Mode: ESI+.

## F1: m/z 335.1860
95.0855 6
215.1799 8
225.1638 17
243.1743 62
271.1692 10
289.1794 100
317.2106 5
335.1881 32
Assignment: Fragment formulas: 289.1794 C18H25O3+, 243.1743 C17H23O+. Likely formula C19H26O5 ([M+H]+, ion C19H27O5+). Confidence 0.94. RT = 232 s

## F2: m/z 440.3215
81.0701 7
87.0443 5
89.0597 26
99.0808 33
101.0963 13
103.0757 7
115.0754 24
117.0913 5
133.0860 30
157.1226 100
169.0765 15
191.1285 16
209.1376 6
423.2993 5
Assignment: Likely formula C21H42O8 ([M+NH4]+, ion C21H46NO8+). Likely class: Organooxygen compounds. Confidence 0.96. RT = 233 s.
Chance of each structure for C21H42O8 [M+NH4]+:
C=CCOCC(C)OCC(C)OCC(C)OCC(C)OCCOCCOCCO (in silico) 20%
none of these 80%

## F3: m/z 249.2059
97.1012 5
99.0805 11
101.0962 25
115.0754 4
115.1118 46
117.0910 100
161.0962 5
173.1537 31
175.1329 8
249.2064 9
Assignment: Likely formula C13H28O4 ([M+H]+, ion C13H29O4+). Likely class: Organooxygen compounds. Confidence 0.99. RT = 236 s

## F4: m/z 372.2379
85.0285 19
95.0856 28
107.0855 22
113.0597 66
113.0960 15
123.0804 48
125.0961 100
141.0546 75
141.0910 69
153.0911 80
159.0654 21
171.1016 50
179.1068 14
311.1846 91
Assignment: Main product ions: 311.1846 C17H27O5+, 125.0961 C8H13O+. Ion formula C19H34NO6+; adduct and structure open. Confidence 1.00. RT = 237 s

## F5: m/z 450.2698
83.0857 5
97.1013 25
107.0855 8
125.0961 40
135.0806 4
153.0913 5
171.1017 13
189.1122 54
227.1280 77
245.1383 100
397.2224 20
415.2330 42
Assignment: Best ion formula, uncertain: C21H40NO9+. RT = 238 s

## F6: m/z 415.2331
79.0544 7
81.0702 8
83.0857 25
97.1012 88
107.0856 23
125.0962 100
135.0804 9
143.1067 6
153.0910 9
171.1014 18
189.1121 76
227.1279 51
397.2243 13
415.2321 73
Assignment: Peaks explained: 227.1279 C12H19O4+, 189.1121 C9H17O4+, 125.0962 C8H13O+, 107.0856 C8H11+, 97.1012 C7H13+, 83.0857 C6H11+. Ion formula C21H35O8+; adduct and structure open. Confidence 0.94. RT = 238 s

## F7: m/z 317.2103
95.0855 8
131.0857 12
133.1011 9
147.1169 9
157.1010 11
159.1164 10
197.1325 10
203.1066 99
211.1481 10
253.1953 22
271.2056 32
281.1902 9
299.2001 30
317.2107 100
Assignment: Likely formula C20H28O3 ([M+H]+, ion C20H29O3+). Confidence 0.77. RT = 242 s.
Chance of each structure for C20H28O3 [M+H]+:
CC(C)(O)c1ccc2c(c1)CCC1C(C)(C(=O)O)CCCC21C 23%
15,18-Dihydroxyabieta-8,11,13-trien-7-one, CC(C)(O)c1ccc2c(c1)C(=O)CC1C(C)(CO)CCCC21C 14%
none of these 63%

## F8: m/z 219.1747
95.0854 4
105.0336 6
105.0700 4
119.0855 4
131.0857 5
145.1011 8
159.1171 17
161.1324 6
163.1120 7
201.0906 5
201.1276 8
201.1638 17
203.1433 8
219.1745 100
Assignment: Ion formula C15H23O+; adduct and structure open. Possibly formed in the source. Confidence 1.00. RT = 242 s

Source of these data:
Species: Amycolatopsis
MS platform: Q-Exactive
Preparation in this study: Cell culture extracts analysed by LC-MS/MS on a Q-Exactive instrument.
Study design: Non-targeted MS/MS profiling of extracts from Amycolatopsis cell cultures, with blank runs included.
Material: cell culture extract
Method: Q-Exactive LC-MS/MS
Title: Amycolatopsis Extracts
Tags: Amycolatopsis, LC-MS/MS, extracts
